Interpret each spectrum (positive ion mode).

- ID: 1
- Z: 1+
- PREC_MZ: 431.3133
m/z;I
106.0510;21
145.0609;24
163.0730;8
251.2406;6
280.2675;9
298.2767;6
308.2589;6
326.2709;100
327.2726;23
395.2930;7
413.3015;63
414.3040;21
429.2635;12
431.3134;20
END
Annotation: C22H43N2O6+; most likely C22H42N2O6 as [M+H]+. No structure assigned. Confidence 0.97. tR 459 s.
Chance of each structure for C22H42N2O6 [M+H]+: N-3-hydroxy-13-methyl-hexadecanoyl glycyl-serine, CC(C)CCCCCCCCCCCC(O)CC(=O)NCC(=O)NC(CO)C(=O)O 0.46; CCCCCCCCCCCCCCC(O)CC(=O)NCC(=O)NC(CO)C(=O)O (in silico) 0.04; not listed 0.50
Assigned peaks: 106.0510 C3H8NO3+; 145.0609 C5H9N2O3+; 163.0730 C5H11N2O4+; 251.2406 C17H31O+; 280.2675 C18H34NO+; 298.2767 C18H36NO2+; 308.2589 C19H34NO2+; 326.2709 C19H36NO3+; 395.2930 C22H39N2O4+; 413.3015 C22H41N2O5+; 431.3134 C22H43N2O6+ (precursor)

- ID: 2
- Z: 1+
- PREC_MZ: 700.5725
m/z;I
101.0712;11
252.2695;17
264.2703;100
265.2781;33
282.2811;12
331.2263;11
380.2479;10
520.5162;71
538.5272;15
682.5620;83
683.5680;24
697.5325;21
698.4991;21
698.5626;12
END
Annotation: Level 3: HexCer 18:1;O2/16:0 | C40H77NO8 | [M+H]+. tR 756 s.
Assigned peaks: 252.2695 C17H34N+; 264.2703 C18H34N+; 282.2811 C18H36NO+; 331.2263 C21H31O3+; 380.2479 C21H34NO5+; 520.5162 C34H66NO2+; 538.5272 C34H68NO3+; 682.5620 C40H76NO7+

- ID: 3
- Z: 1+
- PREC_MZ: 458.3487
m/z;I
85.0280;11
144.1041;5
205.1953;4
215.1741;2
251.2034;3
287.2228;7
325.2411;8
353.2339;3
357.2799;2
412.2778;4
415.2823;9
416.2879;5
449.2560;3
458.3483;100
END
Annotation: Fragments are those of a acylcarnitine. Mass fits CAR 18:1;O2, C25H47NO6, as [M+H]+. tR 419 s.
Assigned peaks: 85.0280 C4H5O2+; 144.1041 C7H14NO2+; 205.1953 C15H25+; 251.2034 C16H27O2+; 287.2228 C16H31O4+; 325.2411 C19H33O4+; 357.2799 C24H37O2+; 458.3483 C25H48NO6+ (precursor)

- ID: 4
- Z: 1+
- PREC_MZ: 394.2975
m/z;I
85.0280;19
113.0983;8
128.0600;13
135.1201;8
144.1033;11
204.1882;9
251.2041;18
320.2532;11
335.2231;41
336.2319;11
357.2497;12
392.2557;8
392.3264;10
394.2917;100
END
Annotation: CAR 16:3, C23H39NO4, [M+H]+; acylcarnitine by its class-specific fragments. Double-bond position and branching are not determined. tR 430 s.
Assigned peaks: 85.0280 C4H5O2+; 113.0983 C7H13O+; 144.1033 C7H14NO2+; 251.2041 C16H27O2+; 335.2231 C20H31O4+

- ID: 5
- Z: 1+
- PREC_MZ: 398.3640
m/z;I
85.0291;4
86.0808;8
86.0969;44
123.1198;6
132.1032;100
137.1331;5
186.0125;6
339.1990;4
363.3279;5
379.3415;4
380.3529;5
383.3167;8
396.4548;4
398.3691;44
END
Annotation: C24H48NO3+; most likely C24H47NO3 as [M+H]+. No structure assigned. Likely class: Carboxylic acids and derivatives. Confidence 0.93. tR 669 s.
Chance of each structure for C24H47NO3 [M+H]+: 4-methyl-2-(octadecanoylamino)pentanoic acid, CCCCCCCCCCCCCCCCCC(=O)NC(CC(C)C)C(=O)O 0.34; 3-methyl-2-(octadecanoylamino)pentanoic acid, CCCCCCCCCCCCCCCCCC(=O)NC(C(=O)O)C(C)CC 0.05; not listed 0.61
Assigned peaks: 85.0291 C4H5O2+; 86.0969 C5H12N+; 132.1032 C6H14NO2+; 137.1331 C10H17+; 363.3279 C24H43O2+; 380.3529 C24H46NO2+; 398.3691 C24H48NO3+ (precursor)

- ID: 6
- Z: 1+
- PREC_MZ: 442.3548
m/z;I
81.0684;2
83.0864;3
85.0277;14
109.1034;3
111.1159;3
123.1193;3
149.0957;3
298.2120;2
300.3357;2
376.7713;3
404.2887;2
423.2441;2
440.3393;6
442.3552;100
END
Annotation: [M+H]+ of CAR 18:1;O, C25H47NO5 (rule-based lipid annotation). The places of the oxygens and of any double bond are not determined. tR 372 s.
Assigned peaks: 83.0864 C6H11+; 85.0277 C4H5O2+; 109.1034 C8H13+; 111.1159 C8H15+; 123.1193 C9H15+; 149.0957 C10H13O+; 442.3552 C25H48NO5+ (precursor)

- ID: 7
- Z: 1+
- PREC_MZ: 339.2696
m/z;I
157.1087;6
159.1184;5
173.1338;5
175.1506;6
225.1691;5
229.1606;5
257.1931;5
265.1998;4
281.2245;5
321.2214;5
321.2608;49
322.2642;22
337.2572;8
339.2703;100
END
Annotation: Best ion formula, uncertain: C24H35O+. Confidence 0.59. tR 408 s.
Assigned peaks: 159.1184 C12H15+; 173.1338 C13H17+; 175.1506 C13H19+; 229.1606 C16H21O+; 257.1931 C18H25O+; 265.1998 C20H25+; 321.2608 C24H33+; 339.2703 C24H35O+ (precursor)

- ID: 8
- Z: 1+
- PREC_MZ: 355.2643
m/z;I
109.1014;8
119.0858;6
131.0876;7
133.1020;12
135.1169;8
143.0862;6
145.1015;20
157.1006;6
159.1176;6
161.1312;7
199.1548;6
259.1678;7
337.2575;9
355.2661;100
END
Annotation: The ion is C24H35O2+. Confidence 0.99. tR 388 s.
Assigned peaks: 109.1014 C8H13+; 119.0858 C9H11+; 131.0876 C10H11+; 133.1020 C10H13+; 135.1169 C10H15+; 143.0862 C11H11+; 145.1015 C11H13+; 157.1006 C12H13+; 159.1176 C12H15+; 337.2575 C24H33O+; 355.2661 C24H35O2+ (precursor)

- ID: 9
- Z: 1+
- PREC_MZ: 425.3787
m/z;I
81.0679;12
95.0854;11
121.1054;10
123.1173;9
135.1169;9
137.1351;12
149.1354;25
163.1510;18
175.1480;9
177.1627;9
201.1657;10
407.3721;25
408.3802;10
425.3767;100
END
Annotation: The ion is C30H49O+. Confidence 1.00. tR 658 s.
Assigned peaks: 95.0854 C7H11+; 123.1173 C9H15+; 135.1169 C10H15+; 137.1351 C10H17+; 149.1354 C11H17+; 163.1510 C12H19+; 175.1480 C13H19+; 201.1657 C15H21+; 407.3721 C30H47+; 425.3767 C30H49O+ (precursor)

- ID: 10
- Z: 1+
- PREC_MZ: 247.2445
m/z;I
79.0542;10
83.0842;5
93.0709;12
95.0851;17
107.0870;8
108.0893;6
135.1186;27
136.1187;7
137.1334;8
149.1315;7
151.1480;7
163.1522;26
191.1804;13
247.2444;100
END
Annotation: The ion is C18H31+. Confidence 1.00. tR 510 s.
Assigned peaks: 79.0542 C6H7+; 83.0842 C6H11+; 93.0709 C7H9+; 95.0851 C7H11+; 107.0870 C8H11+; 135.1186 C10H15+; 137.1334 C10H17+; 151.1480 C11H19+; 191.1804 C14H23+; 247.2444 C18H31+ (precursor)

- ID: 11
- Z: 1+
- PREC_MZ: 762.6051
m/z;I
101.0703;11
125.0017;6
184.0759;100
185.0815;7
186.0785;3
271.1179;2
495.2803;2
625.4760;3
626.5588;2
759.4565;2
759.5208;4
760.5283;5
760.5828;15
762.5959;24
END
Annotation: Level 3: PC 34:0 | C42H84NO8P | [M+H]+. tR 662 s.
Assigned peaks: 125.0017 C2H6O4P+

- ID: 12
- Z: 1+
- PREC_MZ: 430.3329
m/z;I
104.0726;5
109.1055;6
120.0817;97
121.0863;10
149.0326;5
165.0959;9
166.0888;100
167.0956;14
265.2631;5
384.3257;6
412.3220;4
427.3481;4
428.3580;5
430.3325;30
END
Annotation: C27H44NO3+; most likely C27H43NO3 as [M+H]+. No structure assigned. Likely class: Carboxylic acids and derivatives. Confidence 0.94. tR 633 s.
Assigned peaks: 104.0726 C4H10NO2+; 120.0817 C8H10N+; 166.0888 C9H12NO2+; 384.3257 C26H42NO+; 412.3220 C27H42NO2+; 430.3325 C27H44NO3+ (precursor)

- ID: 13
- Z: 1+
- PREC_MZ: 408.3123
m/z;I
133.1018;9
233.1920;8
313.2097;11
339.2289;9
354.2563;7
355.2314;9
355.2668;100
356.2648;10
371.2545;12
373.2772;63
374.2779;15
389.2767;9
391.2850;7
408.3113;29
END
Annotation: The ion is C24H42NO4+. Confidence 0.97. tR 393 s.
Chance of each structure for C24H38O4 [M+NH4]+: 3a,7k-chenodeoxy-cholic-acid, CC(CCC(=O)O)C1CCC2C3C(=O)CC4CC(O)CCC4(C)C3CCC12C 0.22; 7alpha-hydroxy-3-oxo-5beta-cholan-24-oate, CC(CCC(=O)O)C1CCC2C3C(O)CC4CC(=O)CCC4(C)C3CCC12C 0.13; 12alpha-hydroxy-3-oxo-5beta-cholan-24-oate, CC(CCC(=O)O)C1CCC2C3CCC4CC(=O)CCC4(C)C3CC(O)C12C 0.03; not listed 0.62
Assigned peaks: 133.1018 C10H13+; 233.1920 C16H25O+; 355.2668 C24H35O2+; 356.2648 C23H34NO2+; 373.2772 C24H37O3+; 391.2850 C24H39O4+; 408.3113 C24H42NO4+ (precursor)

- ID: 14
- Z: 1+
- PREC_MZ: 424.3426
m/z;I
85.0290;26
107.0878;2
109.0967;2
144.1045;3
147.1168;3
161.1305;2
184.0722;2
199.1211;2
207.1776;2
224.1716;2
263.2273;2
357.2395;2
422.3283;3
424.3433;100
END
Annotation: The ion is C25H46NO4+. Confidence 0.96. tR 462 s.
Assigned peaks: 85.0290 C4H5O2+; 107.0878 C8H11+; 144.1045 C7H14NO2+; 147.1168 C11H15+; 207.1776 C14H23O+; 424.3433 C25H46NO4+ (precursor)

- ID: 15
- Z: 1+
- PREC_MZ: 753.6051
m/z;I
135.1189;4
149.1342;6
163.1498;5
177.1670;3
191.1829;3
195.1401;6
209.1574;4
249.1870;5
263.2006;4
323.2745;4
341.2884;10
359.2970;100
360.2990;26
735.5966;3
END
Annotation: The ion is C48H81O6+. Confidence 1.00. tR 486 s.
Assigned peaks: 149.1342 C11H17+; 163.1498 C12H19+; 195.1401 C12H19O2+; 249.1870 C16H25O2+; 341.2884 C24H37O+; 359.2970 C24H39O2+

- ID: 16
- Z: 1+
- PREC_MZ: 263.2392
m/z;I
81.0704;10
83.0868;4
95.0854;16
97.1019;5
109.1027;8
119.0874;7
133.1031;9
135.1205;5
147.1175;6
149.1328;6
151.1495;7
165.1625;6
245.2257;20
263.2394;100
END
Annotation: The ion is C18H31O+. Confidence 1.00. tR 549 s.
Assigned peaks: 81.0704 C6H9+; 83.0868 C6H11+; 95.0854 C7H11+; 97.1019 C7H13+; 109.1027 C8H13+; 119.0874 C9H11+; 133.1031 C10H13+; 147.1175 C11H15+; 149.1328 C11H17+; 151.1495 C11H19+; 245.2257 C18H29+; 263.2394 C18H31O+ (precursor)

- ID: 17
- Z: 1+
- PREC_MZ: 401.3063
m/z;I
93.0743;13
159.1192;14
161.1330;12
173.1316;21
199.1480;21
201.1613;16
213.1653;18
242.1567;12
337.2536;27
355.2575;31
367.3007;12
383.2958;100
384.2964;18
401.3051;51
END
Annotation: The ion is C26H41O3+. Confidence 0.97. tR 395 s.
Assigned peaks: 159.1192 C12H15+; 161.1330 C12H17+; 199.1480 C15H19+; 213.1653 C16H21+; 337.2536 C24H33O+; 383.2958 C26H39O2+; 401.3051 C26H41O3+ (precursor)

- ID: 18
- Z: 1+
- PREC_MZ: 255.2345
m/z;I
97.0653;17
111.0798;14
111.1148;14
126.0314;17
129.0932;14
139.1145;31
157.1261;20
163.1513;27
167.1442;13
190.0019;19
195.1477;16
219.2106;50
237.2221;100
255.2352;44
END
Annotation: The ion is C16H31O2+. Confidence 0.93. tR 573 s.
Assigned peaks: 97.0653 C6H9O+; 111.0798 C7H11O+; 129.0932 C7H13O2+; 139.1145 C9H15O+; 167.1442 C11H19O+; 219.2106 C16H27+; 237.2221 C16H29O+; 255.2352 C16H31O2+ (precursor)

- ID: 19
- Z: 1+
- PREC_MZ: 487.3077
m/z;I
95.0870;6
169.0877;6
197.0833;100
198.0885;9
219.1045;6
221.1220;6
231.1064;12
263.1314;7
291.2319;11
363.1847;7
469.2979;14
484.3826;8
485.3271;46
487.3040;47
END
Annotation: The ion is C29H43O6+. Confidence 0.99. tR 580 s.
Assigned peaks: 95.0870 C7H11+; 169.0877 C9H13O3+; 197.0833 C10H13O4+; 219.1045 C13H15O3+; 263.1314 C15H19O4+; 291.2319 C19H31O2+; 363.1847 C20H27O6+; 469.2979 C29H41O5+; 487.3040 C29H43O6+ (precursor)

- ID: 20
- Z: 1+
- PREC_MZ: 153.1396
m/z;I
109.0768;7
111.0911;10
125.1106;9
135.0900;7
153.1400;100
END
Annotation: The ion is C9H17N2+. Confidence 1.00. tR 852 s.
Assigned peaks: 109.0768 C6H9N2+; 111.0911 C6H11N2+; 153.1400 C9H17N2+ (precursor)

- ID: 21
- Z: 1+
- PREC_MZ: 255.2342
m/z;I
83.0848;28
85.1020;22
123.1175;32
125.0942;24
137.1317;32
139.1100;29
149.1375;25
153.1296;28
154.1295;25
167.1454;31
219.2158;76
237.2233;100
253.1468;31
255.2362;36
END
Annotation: The ion is C16H31O2+. Confidence 0.98. tR 446 s.
Assigned peaks: 83.0848 C6H11+; 85.1020 C6H13+; 123.1175 C9H15+; 137.1317 C10H17+; 153.1296 C10H17O+; 167.1454 C11H19O+; 237.2233 C16H29O+; 255.2362 C16H31O2+ (precursor)

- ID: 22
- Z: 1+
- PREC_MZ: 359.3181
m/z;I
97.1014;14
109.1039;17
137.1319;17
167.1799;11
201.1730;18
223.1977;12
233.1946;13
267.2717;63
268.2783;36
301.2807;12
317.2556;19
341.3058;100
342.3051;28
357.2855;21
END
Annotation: The ion is C21H43O4+. Confidence 0.98. tR 641 s.
Assigned peaks: 97.1014 C7H13+; 137.1319 C10H17+; 167.1799 C12H23+; 267.2717 C18H35O+; 341.3058 C21H41O3+

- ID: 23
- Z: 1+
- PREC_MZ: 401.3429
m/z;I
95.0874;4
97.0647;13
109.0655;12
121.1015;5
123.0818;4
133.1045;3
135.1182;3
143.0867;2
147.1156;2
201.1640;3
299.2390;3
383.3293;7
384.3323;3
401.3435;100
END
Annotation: The ion is C27H45O2+. Likely class: Steroids and steroid derivatives. Confidence 0.97. tR 589 s.
Chance of each structure for C27H44O2 [M+H]+: CC(C)CCCC(C)C1(O)CCC2C3CCC4=CC(=O)CCC4(C)C3CCC21C 0.05; alfacalcidol, C=C1C(=CC=C2CCCC3(C)C2CCC3C(C)CCCC(C)C)CC(O)CC1O 0.05; not listed 0.90
Assigned peaks: 95.0874 C7H11+; 97.0647 C6H9O+; 109.0655 C7H9O+; 121.1015 C9H13+; 123.0818 C8H11O+; 135.1182 C10H15+; 143.0867 C11H11+; 201.1640 C15H21+; 299.2390 C21H31O+; 383.3293 C27H43O+; 401.3435 C27H45O2+ (precursor)

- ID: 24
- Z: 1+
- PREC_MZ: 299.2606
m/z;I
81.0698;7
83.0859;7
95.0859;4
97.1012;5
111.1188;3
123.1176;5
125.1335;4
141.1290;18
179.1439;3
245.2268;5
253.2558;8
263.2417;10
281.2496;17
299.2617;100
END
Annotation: The ion is C18H35O3+. Confidence 1.00. tR 528 s.
Assigned peaks: 81.0698 C6H9+; 83.0859 C6H11+; 95.0859 C7H11+; 97.1012 C7H13+; 111.1188 C8H15+; 123.1176 C9H15+; 125.1335 C9H17+; 141.1290 C9H17O+; 245.2268 C18H29+; 253.2558 C17H33O+; 263.2417 C18H31O+; 281.2496 C18H33O2+; 299.2617 C18H35O3+ (precursor)

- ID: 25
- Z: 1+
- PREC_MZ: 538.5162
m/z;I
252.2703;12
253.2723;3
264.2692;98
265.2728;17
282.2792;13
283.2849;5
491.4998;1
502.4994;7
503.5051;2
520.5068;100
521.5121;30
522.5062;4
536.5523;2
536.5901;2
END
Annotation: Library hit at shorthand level: Cer 18:1;O2/16:0 | C34H67NO3 | [M+H]+. Double-bond positions are not determined. tR 828 s.
Assigned peaks: 252.2703 C17H34N+; 264.2692 C18H34N+; 282.2792 C18H36NO+; 502.4994 C34H64NO+; 520.5068 C34H66NO2+

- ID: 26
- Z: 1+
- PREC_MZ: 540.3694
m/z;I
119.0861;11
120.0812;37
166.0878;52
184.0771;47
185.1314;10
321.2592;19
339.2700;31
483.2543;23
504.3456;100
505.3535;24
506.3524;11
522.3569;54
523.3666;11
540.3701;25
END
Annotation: Formula C33H49NO5, ion [M+H]+. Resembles Phenylalanine conjugated chenodeoxycholic acid (CC(CCC(=O)NC(Cc1ccccc1)C(=O)O)C1CCC2C3C(O)CC4CC(O)CCC4(C)C3CCC12C) but not peak for peak; possibly an isomer. tR 436 s.
Assigned peaks: 119.0861 C9H11+; 120.0812 C8H10N+; 166.0878 C9H12NO2+; 321.2592 C24H33+; 339.2700 C24H35O+; 504.3456 C33H46NO3+; 522.3569 C33H48NO4+; 540.3701 C33H50NO5+ (precursor)

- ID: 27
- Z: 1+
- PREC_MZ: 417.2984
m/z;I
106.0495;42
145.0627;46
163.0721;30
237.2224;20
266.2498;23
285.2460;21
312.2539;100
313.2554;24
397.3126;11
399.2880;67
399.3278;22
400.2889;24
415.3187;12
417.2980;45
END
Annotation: C21H41N2O6+; most likely C21H40N2O6 as [M+H]+. No structure assigned. Likely class: Carboxylic acids and derivatives. Confidence 0.93. tR 435 s.
Chance of each structure for C21H40N2O6 [M+H]+: CCCCCCCCCCCCCC(O)CC(=O)NCC(=O)NC(CO)C(=O)O (in silico) 0.20; CC(C)CCCCCCCCCCC(O)CC(=O)NCC(=O)NC(CO)C(=O)O (in silico) 0.04; not listed 0.76
Assigned peaks: 106.0495 C3H8NO3+; 145.0627 C5H9N2O3+; 163.0721 C5H11N2O4+; 237.2224 C16H29O+; 266.2498 C17H32NO+; 285.2460 C17H33O3+; 312.2539 C18H34NO3+; 399.2880 C21H39N2O5+; 417.2980 C21H41N2O6+ (precursor)

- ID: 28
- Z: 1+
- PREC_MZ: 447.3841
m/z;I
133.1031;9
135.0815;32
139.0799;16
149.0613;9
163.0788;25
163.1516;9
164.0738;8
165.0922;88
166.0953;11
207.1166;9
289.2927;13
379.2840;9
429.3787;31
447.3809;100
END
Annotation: The ion is C29H51O3+. Confidence 0.95. tR 794 s.
Chance of each structure for C29H50O3 [M+H]+: Tocopherylquinone, CC1=C(C)C(=O)C(CCC(C)(O)CCCC(C)CCCC(C)CCCC(C)C)=C(C)C1=O 0.30; 13-hydroxy-alpha-tocopherol, Cc1c(C)c2c(c(C)c1O)CCC(C)(CCCC(C)CCCC(C)CCCC(C)CO)O2 0.09; Cc1c(C)c2c(c(C)c1O)CCC(C)(CCCC(C)CC(O)CC(C)CCCC(C)C)O2 0.08; Cc1c(C)c2c(c(C)c1O)CCC(C)(CCCC(C)CCCC(C)CCC(O)C(C)C)O2 0.06; Cc1c(C)c2c(c(C)c1O)CCC(C)(CCCC(C)CCCC(C)CCCC(C)(C)O)O2 0.06; not listed 0.41
Assigned peaks: 133.1031 C10H13+; 135.0815 C9H11O+; 149.0613 C9H9O2+; 165.0922 C10H13O2+; 289.2927 C21H37+; 429.3787 C29H49O2+

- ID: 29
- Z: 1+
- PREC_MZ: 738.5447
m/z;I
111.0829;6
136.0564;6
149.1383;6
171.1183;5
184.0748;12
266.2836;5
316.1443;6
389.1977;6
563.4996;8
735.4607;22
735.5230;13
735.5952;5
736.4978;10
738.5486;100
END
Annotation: ether phosphatidylcholine; PC O-34:5; C42H76NO7P; [M+H]+. tR 742 s.
Assigned peaks: 111.0829 C7H11O+; 171.1183 C13H15+; 184.0748 C5H15NO4P+; 266.2836 C18H36N+; 738.5486 C42H77NO7P+ (precursor)

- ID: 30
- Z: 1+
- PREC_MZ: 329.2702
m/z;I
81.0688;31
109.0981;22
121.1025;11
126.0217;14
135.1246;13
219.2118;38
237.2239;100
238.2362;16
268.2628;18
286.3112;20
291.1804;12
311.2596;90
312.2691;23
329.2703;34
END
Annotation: The ion is C19H37O4+. Confidence 0.97. tR 521 s.
Assigned peaks: 81.0688 C6H9+; 121.1025 C9H13+; 219.2118 C16H27+; 237.2239 C16H29O+; 311.2596 C19H35O3+; 329.2703 C19H37O4+ (precursor)

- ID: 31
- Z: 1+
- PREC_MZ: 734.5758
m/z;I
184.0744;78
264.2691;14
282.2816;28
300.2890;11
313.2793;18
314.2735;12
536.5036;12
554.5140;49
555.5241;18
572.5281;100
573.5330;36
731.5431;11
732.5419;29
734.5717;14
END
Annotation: Lipid: PC 32:0 (C40H80NO8P, [M+H]+). Only the total of carbons and double bonds is known. tR 720 s.
Assigned peaks: 184.0744 C5H15NO4P+; 264.2691 C18H34N+; 282.2816 C18H36NO+; 300.2890 C18H38NO2+; 314.2735 C18H36NO3+; 572.5281 C34H70NO5+; 734.5717 C40H81NO8P+ (precursor)

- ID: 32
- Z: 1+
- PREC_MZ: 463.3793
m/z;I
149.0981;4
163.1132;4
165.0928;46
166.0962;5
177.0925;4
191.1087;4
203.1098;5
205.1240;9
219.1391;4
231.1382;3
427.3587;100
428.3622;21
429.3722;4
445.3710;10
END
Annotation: The ion is C29H51O4+. Likely class: Prenol lipids. Confidence 1.00. tR 606 s.
Assigned peaks: 165.0928 C10H13O2+; 177.0925 C11H13O2+; 191.1087 C12H15O2+; 203.1098 C13H15O2+; 205.1240 C13H17O2+; 427.3587 C29H47O2+; 445.3710 C29H49O3+

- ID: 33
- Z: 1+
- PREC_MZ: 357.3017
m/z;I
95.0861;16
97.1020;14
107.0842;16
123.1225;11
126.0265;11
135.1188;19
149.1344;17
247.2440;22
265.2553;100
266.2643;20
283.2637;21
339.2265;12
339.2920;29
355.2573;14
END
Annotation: The ion is C21H41O4+. Confidence 1.00. tR 507 s.
Assigned peaks: 95.0861 C7H11+; 97.1020 C7H13+; 135.1188 C10H15+; 149.1344 C11H17+; 247.2440 C18H31+; 265.2553 C18H33O+; 283.2637 C18H35O2+; 339.2920 C21H39O3+

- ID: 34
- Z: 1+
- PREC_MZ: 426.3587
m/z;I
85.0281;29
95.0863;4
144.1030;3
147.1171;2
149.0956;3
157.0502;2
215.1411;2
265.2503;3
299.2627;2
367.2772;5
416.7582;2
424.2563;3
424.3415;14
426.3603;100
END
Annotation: The ion is C25H48NO4+. Confidence 0.96. tR 491 s.
Assigned peaks: 85.0281 C4H5O2+; 95.0863 C7H11+; 144.1030 C7H14NO2+; 147.1171 C11H15+; 149.0956 C10H13O+; 157.0502 C7H9O4+; 299.2627 C18H35O3+; 426.3603 C25H48NO4+ (precursor)

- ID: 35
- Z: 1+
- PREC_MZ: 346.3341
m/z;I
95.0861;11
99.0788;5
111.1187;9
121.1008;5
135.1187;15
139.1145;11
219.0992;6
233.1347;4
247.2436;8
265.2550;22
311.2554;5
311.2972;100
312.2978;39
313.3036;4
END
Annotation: C20H44NO3+; most likely C20H40O3 as [M+NH4]+. No structure assigned. Confidence 0.93. tR 625 s.
Chance of each structure for C20H40O3 [M+NH4]+: ethyl 12-hydroxyoctadecanoate, CCCCCCC(O)CCCCCCCCCCC(=O)OCC 0.13; ethyl 9-hydroxyoctadecanoate, CCCCCCCCCC(O)CCCCCCCC(=O)OCC 0.10; ethyl 7-hydroxyoctadecanoate, CCCCCCCCCCCC(O)CCCCCC(=O)OCC 0.06; CCCCCCCCCCC(O)CCCCCCC(=O)OCC (in silico) 0.04; ethyl 10-hydroxyoctadecanoate, CCCCCCCCC(O)CCCCCCCCC(=O)OCC 0.04; not listed 0.63
Assigned peaks: 95.0861 C7H11+; 111.1187 C8H15+; 121.1008 C9H13+; 135.1187 C10H15+; 139.1145 C9H15O+; 247.2436 C18H31+; 265.2550 C18H33O+; 311.2972 C20H39O2+

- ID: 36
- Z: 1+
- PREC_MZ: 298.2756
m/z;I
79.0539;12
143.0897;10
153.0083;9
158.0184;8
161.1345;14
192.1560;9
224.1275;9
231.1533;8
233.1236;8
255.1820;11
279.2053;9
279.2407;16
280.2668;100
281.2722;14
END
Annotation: The ion is C18H36NO2+. Confidence 0.99. tR 386 s.
Assigned peaks: 79.0539 C6H7+; 161.1345 C12H17+; 280.2668 C18H34NO+

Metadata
Species: Mus musculus
Mass spectrometer: maXis
Extract: ethanol-water (9:1)
Treatment: high-fat diet
Method: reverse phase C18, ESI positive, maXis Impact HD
Health: NASH, HCC, CD8KO
Strain: C57Bl/6
Genotype: Cd8a knockout
Time: 11 months
Material: feces
Antibiotics: none
Study: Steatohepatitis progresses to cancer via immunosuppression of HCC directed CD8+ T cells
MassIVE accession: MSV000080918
